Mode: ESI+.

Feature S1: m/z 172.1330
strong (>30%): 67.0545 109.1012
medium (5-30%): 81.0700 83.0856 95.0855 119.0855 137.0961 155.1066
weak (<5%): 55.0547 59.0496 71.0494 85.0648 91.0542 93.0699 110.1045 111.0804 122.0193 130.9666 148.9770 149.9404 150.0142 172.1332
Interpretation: Composition C9H18NO2+; not identified further. Estimated probability 1.00. It comes off at 2.0 min.
Fragment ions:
172.1332 = precursor
155.1066 = C9H15O2+ loss of NH3
137.0961 = C9H13O+ loss of H2O + NH3
119.0855 = C9H11+ loss of 2 H2O + NH3
111.0804 = C7H11O+ loss of C2H7NO
109.1012 = C8H13+ loss of CH5NO2
95.0855 = C7H11+ loss of C2H7NO2
83.0856 = C6H11+ loss of C3H7NO2
81.0700 = C6H9+ loss of C3H9NO2
67.0545 = C5H7+
59.0496 = C3H7O+

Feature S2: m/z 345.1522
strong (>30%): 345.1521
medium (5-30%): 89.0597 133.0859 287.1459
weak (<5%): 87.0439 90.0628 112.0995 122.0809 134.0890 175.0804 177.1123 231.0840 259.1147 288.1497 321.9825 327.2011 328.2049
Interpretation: Likely formula C14H26O8 ([M+Na]+, ion C14H26NaO8+). This ion alone may not settle the call. Estimated probability 0.92. It comes off at 2.0 min.
Fragment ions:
345.1521 = precursor
287.1459 = C12H24NaO6+ loss of C2H2O2
259.1147 = C10H20NaO6+ loss of C4H6O2
231.0840 = C8H16NaO6+
177.1123 = C8H17O4+
89.0597 = C4H9O2+
87.0439 = C4H7O2+

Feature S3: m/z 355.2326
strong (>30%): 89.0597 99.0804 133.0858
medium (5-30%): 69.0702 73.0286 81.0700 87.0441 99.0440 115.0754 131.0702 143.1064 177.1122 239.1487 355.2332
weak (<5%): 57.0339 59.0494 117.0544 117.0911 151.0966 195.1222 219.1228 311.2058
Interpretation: Likely formula C16H34O8 ([M+H]+, ion C16H35O8+). Estimated probability 0.95. It comes off at 2.0 min.
Fragment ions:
355.2332 = precursor
239.1487 = C10H23O6+
177.1122 = C8H17O4+
143.1064 = C8H15O2+
131.0702 = C6H11O3+
117.0544 = C5H9O3+
115.0754 = C6H11O2+
99.0804 = C6H11O+
99.0440 = C5H7O2+
89.0597 = C4H9O2+
87.0441 = C4H7O2+
81.0700 = C6H9+
73.0286 = C3H5O2+
69.0702 = C5H9+

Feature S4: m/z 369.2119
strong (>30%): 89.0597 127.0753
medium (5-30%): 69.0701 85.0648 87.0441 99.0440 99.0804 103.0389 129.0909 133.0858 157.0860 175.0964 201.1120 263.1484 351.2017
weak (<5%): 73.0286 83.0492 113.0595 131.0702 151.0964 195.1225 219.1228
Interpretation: Likely formula C16H32O9 ([M+H]+, ion C16H33O9+). Estimated probability 0.96. It comes off at 2.0 min.
Fragment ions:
351.2017 = C16H31O8+ loss of H2O
263.1484 = C12H23O6+
219.1228 = C10H19O5+
201.1120 = C10H17O4+
175.0964 = C8H15O4+
157.0860 = C8H13O3+
129.0909 = C7H13O2+
127.0753 = C7H11O2+
103.0389 = C4H7O3+
99.0804 = C6H11O+
99.0440 = C5H7O2+
89.0597 = C4H9O2+
87.0441 = C4H7O2+
85.0648 = C5H9O+
73.0286 = C3H5O2+
69.0701 = C5H9+

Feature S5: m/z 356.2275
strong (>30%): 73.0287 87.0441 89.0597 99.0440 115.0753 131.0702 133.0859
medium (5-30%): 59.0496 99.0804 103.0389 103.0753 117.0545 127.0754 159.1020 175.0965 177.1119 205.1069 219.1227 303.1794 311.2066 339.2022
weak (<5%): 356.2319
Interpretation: Likely formula C15H30O8 ([M+NH4]+, ion C15H34NO8+). Estimated probability 0.93. It comes off at 2.0 min.
Fragment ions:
356.2319 = precursor
339.2022 = C15H31O8+ loss of NH3
311.2066 = C14H31O7+ loss of CH3NO
303.1794 = C15H27O6+ loss of 2 H2O + NH3
177.1119 = C8H17O4+
175.0965 = C8H15O4+
159.1020 = C8H15O3+
131.0702 = C6H11O3+
127.0754 = C7H11O2+
117.0545 = C5H9O3+
115.0753 = C6H11O2+
103.0753 = C5H11O2+
103.0389 = C4H7O3+
99.0804 = C6H11O+
99.0440 = C5H7O2+
89.0597 = C4H9O2+
87.0441 = C4H7O2+
73.0287 = C3H5O2+
59.0496 = C3H7O+

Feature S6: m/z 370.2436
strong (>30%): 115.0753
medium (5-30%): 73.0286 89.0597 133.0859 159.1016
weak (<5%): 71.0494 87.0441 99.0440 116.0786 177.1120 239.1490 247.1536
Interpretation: Likely formula C16H32O8 ([M+NH4]+, ion C16H36NO8+). Estimated probability 0.97. It comes off at 2.0 min.
Fragment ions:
159.1016 = C8H15O3+
115.0753 = C6H11O2+
89.0597 = C4H9O2+
73.0286 = C3H5O2+

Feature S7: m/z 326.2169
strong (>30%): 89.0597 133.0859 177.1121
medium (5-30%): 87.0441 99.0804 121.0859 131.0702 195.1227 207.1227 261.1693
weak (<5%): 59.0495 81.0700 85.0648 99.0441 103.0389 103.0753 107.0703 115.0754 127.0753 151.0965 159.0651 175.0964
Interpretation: Likely formula C14H28O7 ([M+NH4]+, ion C14H32NO7+). Estimated probability 0.97. It comes off at 2.1 min.
Fragment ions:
261.1693 = C13H25O5+ loss of CH7NO2
207.1227 = C9H19O5+
195.1227 = C8H19O5+
177.1121 = C8H17O4+
131.0702 = C6H11O3+
121.0859 = C5H13O3+
99.0804 = C6H11O+
99.0441 = C5H7O2+
89.0597 = C4H9O2+
87.0441 = C4H7O2+

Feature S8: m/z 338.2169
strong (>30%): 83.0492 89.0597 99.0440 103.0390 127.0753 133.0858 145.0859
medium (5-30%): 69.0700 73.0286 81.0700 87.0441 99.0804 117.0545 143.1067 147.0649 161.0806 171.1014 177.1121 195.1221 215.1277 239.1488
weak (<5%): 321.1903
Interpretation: Likely formula C15H28O7 ([M+NH4]+, ion C15H32NO7+). Estimated probability 0.93. It comes off at 2.1 min.
Candidates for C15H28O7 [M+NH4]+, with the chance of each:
C#CCOCCOCCOCCOCCOCCOCCO 0.26
1,4,7,10,13,16-hexaoxacyclohenicosan-17-one, O=C1CCCCOCCOCCOCCOCCOCCO1 0.04
not listed 0.70
Fragment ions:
321.1903 = C15H29O7+ loss of NH3
239.1488 = C10H23O6+ loss of C5H9NO
195.1221 = C8H19O5+
177.1121 = C8H17O4+
171.1014 = C9H15O3+
161.0806 = C7H13O4+
147.0649 = C6H11O4+
145.0859 = C7H13O3+
143.1067 = C8H15O2+
127.0753 = C7H11O2+
117.0545 = C5H9O3+
103.0390 = C4H7O3+
99.0804 = C6H11O+
99.0440 = C5H7O2+
89.0597 = C4H9O2+
87.0441 = C4H7O2+
83.0492 = C5H7O+
81.0700 = C6H9+
73.0286 = C3H5O2+
69.0700 = C5H9+

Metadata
Source given for the study: environmental samples
MS platform: Q Exactive
Preparation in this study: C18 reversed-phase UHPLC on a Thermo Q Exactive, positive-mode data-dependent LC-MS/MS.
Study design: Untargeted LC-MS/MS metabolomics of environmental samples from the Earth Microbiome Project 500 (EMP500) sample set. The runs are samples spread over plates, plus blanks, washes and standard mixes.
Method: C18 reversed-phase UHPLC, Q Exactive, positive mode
Study: EMP 500 Metabolomics
MassIVE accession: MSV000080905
